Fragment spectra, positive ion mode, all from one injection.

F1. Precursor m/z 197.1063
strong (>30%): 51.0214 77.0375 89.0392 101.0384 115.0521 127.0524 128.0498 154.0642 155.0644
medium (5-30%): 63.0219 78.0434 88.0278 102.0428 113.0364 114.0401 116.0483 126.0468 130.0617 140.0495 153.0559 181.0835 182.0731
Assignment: C13H13N2+; most likely C13H12N2 as [M+H]+. No structure assigned. Confidence 0.82. Eluted at 75 s.
Peak formulas, by exact mass: 154.0642 = C11H8N+ (loss of C2H5N); 140.0495 = C10H6N+ (loss of C3H7N); 128.0498 = C9H6N+ (loss of C4H7N); 127.0524 = C10H7+ (loss of C3H6N2); 116.0483 = C8H6N+ (loss of C5H7N); 101.0384 = C8H5+ (loss of C5H8N2); 89.0392 = C7H5+; 77.0375 = C6H5+; 63.0219 = C5H3+; 51.0214 = C4H3+

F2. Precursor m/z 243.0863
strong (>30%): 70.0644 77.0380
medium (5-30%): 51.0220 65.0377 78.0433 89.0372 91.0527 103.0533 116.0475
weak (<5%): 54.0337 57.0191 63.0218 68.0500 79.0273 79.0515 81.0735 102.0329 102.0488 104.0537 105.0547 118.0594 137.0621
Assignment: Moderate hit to lumichrome, Cc1cc2nc3nc(O)nc(O)c3nc2cc1C; C12H10N4O2 as [M+H]+. The formula is firmer than the structure. Compound class: Organoheterocyclic compounds / Pteridines and derivatives. Eluted at 81 s.
Peak formulas, by exact mass: 116.0475 = C8H6N+; 103.0533 = C8H7+; 102.0329 = C7H4N+; 91.0527 = C7H7+; 89.0372 = C7H5+; 77.0380 = C6H5+; 65.0377 = C5H5+; 63.0218 = C5H3+; 51.0220 = C4H3+

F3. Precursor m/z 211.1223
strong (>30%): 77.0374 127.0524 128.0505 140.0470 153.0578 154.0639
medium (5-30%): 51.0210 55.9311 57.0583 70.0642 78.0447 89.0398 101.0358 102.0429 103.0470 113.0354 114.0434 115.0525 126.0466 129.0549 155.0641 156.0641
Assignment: C14H15N2+; most likely C14H14N2 as [M+H]+. No structure assigned. Confidence 0.94. Eluted at 83 s.
Peak formulas, by exact mass: 154.0639 = C11H8N+ (loss of C3H7N); 128.0505 = C9H6N+ (loss of C5H9N); 127.0524 = C10H7+ (loss of C4H8N2); 115.0525 = C9H7+ (loss of C5H8N2); 89.0398 = C7H5+; 77.0374 = C6H5+; 70.0642 = C4H8N+
Ranked candidates for C14H14N2 [M+H]+: 1-propyl-9H-pyrido[3,4-b]indole, CCCc1nccc2c1[nH]c1ccccc12, p=41%; none of these, p=59%

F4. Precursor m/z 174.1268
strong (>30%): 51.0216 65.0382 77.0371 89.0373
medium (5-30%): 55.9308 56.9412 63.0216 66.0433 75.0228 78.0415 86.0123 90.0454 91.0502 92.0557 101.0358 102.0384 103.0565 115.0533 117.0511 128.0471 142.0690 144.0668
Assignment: Ion formula C12H16N+; adduct and structure open. Confidence 1.00. Eluted at 85 s.
Peak formulas, by exact mass: 115.0533 = C9H7+ (loss of C3H9N); 89.0373 = C7H5+ (loss of C5H11N); 77.0371 = C6H5+ (loss of C6H11N); 65.0382 = C5H5+; 63.0216 = C5H3+; 51.0216 = C4H3+

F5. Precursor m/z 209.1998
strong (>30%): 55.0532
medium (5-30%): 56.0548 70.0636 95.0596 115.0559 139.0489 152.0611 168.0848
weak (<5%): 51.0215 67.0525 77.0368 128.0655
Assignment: Ion formula C13H25N2+; adduct and structure open. Confidence 0.99. Eluted at 95 s.
Peak formulas, by exact mass: 95.0596 = C5H7N2+; 70.0636 = C4H8N+; 67.0525 = C5H7+; 55.0532 = C4H7+

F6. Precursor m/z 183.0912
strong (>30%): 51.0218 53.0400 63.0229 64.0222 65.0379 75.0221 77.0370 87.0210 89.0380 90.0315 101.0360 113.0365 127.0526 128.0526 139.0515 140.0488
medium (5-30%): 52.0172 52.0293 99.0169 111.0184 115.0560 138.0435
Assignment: C12H11N2+; most likely C12H10N2 as [M+H]+. No structure assigned. Confidence 0.97. Eluted at 105 s.
Peak formulas, by exact mass: 140.0488 = C10H6N+ (loss of C2H5N); 127.0526 = C10H7+ (loss of C2H4N2); 89.0380 = C7H5+ (loss of C5H6N2); 77.0370 = C6H5+; 65.0379 = C5H5+; 63.0229 = C5H3+; 53.0400 = C4H5+; 52.0172 = C3H2N+; 51.0218 = C4H3+
Ranked candidates for C12H10N2 [M+H]+: 5,10-dihydrophenazine, c1ccc2c(c1)Nc1ccccc1N2, p=7%; 9H-carbazol-3-amine, Nc1ccc2[nH]c3ccccc3c2c1, p=5%; none of these, p=88%

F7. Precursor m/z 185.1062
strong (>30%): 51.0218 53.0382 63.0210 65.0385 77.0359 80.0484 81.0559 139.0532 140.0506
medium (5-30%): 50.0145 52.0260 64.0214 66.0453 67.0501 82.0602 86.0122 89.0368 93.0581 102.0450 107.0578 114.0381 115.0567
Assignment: C12H13N2+; most likely C12H12N2 as [M+H]+. No structure assigned. Confidence 0.97. Eluted at 111 s.
Peak formulas, by exact mass: 140.0506 = C10H6N+ (loss of C2H7N); 139.0532 = C11H7+ (loss of CH6N2); 89.0368 = C7H5+ (loss of C5H8N2); 80.0484 = C5H6N+; 65.0385 = C5H5+; 53.0382 = C4H5+; 51.0218 = C4H3+

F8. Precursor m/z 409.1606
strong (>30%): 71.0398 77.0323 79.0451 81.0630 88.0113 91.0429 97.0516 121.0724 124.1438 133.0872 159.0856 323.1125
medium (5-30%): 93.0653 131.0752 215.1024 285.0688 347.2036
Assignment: Not annotated. Eluted at 119 s.

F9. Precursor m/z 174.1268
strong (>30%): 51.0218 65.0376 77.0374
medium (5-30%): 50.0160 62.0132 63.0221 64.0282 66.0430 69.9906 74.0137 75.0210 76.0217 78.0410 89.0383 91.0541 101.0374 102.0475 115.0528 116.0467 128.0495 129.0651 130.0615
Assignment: Ion formula C12H16N+; adduct and structure open. Confidence 1.00. Eluted at 133 s.
Peak formulas, by exact mass: 115.0528 = C9H7+ (loss of C3H9N); 101.0374 = C8H5+ (loss of C4H11N); 91.0541 = C7H7+ (loss of C5H9N); 89.0383 = C7H5+ (loss of C5H11N); 77.0374 = C6H5+ (loss of C6H11N); 65.0376 = C5H5+; 63.0221 = C5H3+; 51.0218 = C4H3+

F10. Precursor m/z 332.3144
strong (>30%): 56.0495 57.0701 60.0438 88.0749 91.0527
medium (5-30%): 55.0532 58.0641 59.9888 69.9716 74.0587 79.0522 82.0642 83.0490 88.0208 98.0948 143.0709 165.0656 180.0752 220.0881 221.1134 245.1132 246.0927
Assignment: Ion formula C19H42NO3+; adduct and structure open. Likely class: Organonitrogen compounds. Confidence 0.96. Eluted at 144 s.
Peak formulas, by exact mass: 98.0948 = C6H12N+; 91.0527 = C7H7+; 88.0749 = C4H10NO+; 83.0490 = C5H7O+; 82.0642 = C5H8N+; 74.0587 = C3H8NO+; 60.0438 = C2H6NO+; 58.0641 = C3H8N+; 57.0701 = C4H9+; 56.0495 = C3H6N+; 55.0532 = C4H7+
Ranked candidates for C19H41NO3 [M+H]+: CCCCCCCCCCCCCCC[N+]([O-])(CCO)CCO (in silico), p=13%; 2-[3-dodecoxypropyl(2-hydroxyethyl)amino]ethanol, CCCCCCCCCCCCOCCCN(CCO)CCO, p=4%; CCCCCCCCCCCCCCOCN(CCO)CCO (in silico), p=3%; none of these, p=80%

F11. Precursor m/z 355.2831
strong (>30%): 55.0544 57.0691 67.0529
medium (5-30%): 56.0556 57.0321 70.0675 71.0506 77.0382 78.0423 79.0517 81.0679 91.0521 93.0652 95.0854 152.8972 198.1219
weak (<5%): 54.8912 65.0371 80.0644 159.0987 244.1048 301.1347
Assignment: Ion formula C21H39O4+; adduct and structure open. Confidence 1.00. Eluted at 150 s.
Peak formulas, by exact mass: 95.0854 = C7H11+; 77.0382 = C6H5+; 67.0529 = C5H7+; 65.0371 = C5H5+; 57.0691 = C4H9+; 57.0321 = C3H5O+; 55.0544 = C4H7+

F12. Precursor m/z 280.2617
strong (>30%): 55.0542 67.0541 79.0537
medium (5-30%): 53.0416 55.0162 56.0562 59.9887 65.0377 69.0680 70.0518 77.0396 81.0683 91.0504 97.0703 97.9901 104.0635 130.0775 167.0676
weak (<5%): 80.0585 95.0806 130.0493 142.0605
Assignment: Ion formula C18H34NO+; adduct and structure open. Confidence 1.00. Eluted at 160 s.
Peak formulas, by exact mass: 81.0683 = C6H9+; 79.0537 = C6H7+; 77.0396 = C6H5+; 67.0541 = C5H7+; 65.0377 = C5H5+; 55.0542 = C4H7+; 55.0162 = C3H3O+

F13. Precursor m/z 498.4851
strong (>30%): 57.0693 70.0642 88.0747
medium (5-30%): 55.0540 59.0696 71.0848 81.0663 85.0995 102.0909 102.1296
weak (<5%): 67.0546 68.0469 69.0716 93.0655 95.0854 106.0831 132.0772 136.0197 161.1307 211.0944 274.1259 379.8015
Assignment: Ion formula C31H64NO3+; adduct and structure open. Confidence 0.93. Eluted at 165 s.
Peak formulas, by exact mass: 85.0995 = C6H13+; 71.0848 = C5H11+; 67.0546 = C5H7+; 57.0693 = C4H9+; 55.0540 = C4H7+

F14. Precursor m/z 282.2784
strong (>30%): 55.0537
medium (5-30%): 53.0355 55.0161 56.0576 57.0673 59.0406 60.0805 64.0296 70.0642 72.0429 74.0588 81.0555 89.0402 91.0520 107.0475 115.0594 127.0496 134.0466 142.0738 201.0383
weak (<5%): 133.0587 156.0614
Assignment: Ion formula C18H36NO+; adduct and structure open. May be an in-source fragment. Confidence 0.92. Eluted at 171 s.
Peak formulas, by exact mass: 74.0588 = C3H8NO+; 72.0429 = C3H6NO+; 70.0642 = C4H8N+; 60.0805 = C3H10N+; 55.0537 = C4H7+; 55.0161 = C3H3O+

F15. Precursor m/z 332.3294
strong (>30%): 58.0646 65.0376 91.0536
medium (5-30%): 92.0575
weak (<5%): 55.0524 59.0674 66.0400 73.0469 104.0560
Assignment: Benzyl-dimethyl-tetradecylammonium, CCCCCCCCCCCCCC[N+](C)(C)Cc1ccccc1 or a close isomer (C23H42N, [M]+). Confidence 0.93. Eluted at 176 s.
Peak formulas, by exact mass: 91.0536 = C7H7+; 65.0376 = C5H5+; 58.0646 = C3H8N+
Ranked candidates for C23H42N [M]+: Benzyl-dimethyl-tetradecylammonium, CCCCCCCCCCCCCC[N+](C)(C)Cc1ccccc1, p=93%; none of these, p=7%

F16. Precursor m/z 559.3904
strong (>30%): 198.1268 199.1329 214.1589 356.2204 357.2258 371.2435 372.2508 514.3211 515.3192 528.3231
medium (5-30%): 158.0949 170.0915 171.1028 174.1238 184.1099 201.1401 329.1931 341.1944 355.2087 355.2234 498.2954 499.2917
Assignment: No confident match or formula. Eluted at 180 s.

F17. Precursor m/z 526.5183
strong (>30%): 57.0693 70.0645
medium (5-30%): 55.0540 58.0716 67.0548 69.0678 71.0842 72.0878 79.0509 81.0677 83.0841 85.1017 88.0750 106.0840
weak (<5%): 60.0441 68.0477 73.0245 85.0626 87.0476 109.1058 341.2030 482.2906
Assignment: Ion formula C33H68NO3+; adduct and structure open. Confidence 0.96. Eluted at 182 s.
Peak formulas, by exact mass: 85.1017 = C6H13+; 83.0841 = C6H11+; 71.0842 = C5H11+; 67.0548 = C5H7+; 57.0693 = C4H9+; 55.0540 = C4H7+

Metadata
Sample origin: Antarctic bacteria
Acquired on: Agilent QTOF
Study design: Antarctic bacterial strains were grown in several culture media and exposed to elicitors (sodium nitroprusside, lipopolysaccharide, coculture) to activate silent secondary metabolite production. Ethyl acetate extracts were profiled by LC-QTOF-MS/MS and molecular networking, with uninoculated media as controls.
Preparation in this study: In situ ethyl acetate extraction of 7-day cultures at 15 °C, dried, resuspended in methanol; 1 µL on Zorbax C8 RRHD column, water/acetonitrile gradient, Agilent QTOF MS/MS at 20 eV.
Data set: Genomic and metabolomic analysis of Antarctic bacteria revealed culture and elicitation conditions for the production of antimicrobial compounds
